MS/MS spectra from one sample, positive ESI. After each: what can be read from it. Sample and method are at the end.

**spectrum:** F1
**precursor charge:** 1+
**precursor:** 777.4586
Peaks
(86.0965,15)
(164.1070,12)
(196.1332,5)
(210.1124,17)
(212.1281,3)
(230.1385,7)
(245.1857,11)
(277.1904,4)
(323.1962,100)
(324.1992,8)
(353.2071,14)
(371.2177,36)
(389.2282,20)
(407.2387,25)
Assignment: No annotation. Retention 2.4 min.

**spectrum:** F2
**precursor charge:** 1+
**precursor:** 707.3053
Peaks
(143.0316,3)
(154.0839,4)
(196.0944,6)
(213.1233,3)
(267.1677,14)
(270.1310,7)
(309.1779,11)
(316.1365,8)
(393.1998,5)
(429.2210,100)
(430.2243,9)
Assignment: Not annotated. Retention 2.3 min.

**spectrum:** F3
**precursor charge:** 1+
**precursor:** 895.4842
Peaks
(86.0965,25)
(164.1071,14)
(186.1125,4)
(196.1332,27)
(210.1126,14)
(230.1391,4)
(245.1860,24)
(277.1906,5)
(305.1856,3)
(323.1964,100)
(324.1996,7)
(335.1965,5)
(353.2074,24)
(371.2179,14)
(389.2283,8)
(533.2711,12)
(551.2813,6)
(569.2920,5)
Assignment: Unknown. Retention 2.2 min.

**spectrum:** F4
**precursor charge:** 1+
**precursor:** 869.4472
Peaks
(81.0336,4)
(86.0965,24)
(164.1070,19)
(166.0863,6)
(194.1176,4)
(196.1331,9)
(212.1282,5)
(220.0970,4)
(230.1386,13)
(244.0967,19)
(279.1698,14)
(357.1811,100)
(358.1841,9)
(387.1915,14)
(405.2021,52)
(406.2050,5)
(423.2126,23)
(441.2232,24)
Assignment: Not annotated. Retention 2.6 min.

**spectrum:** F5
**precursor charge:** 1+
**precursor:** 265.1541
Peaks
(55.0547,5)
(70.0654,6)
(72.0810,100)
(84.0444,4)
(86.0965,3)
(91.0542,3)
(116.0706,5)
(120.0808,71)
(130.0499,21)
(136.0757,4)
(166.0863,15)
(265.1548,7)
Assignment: [M+H]+ of C14H20N2O3. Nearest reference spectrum Valylphenylalanine, CC(C)C(N)C(=O)NC(Cc1ccccc1)C(=O)O; the fit is partial, so an isomer is as likely. Class: Carboxylic acids and derivatives. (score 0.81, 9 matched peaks). Retention 1.2 min.
Fragment ions: 265.1548 = precursor; 166.0863 = C9H12NO2+; 120.0808 = C8H10N+; 116.0706 = C5H10NO2+; 86.0965 = C5H12N+; 72.0810 = C4H10N+; 70.0654 = C4H8N+; 55.0547 = C4H7+

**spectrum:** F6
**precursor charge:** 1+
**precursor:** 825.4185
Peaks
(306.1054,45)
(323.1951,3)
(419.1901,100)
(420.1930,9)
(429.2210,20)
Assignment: Unknown. Retention 2.3 min.

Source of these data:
Species: Homo sapiens
Acquired on: Q Exactive
Study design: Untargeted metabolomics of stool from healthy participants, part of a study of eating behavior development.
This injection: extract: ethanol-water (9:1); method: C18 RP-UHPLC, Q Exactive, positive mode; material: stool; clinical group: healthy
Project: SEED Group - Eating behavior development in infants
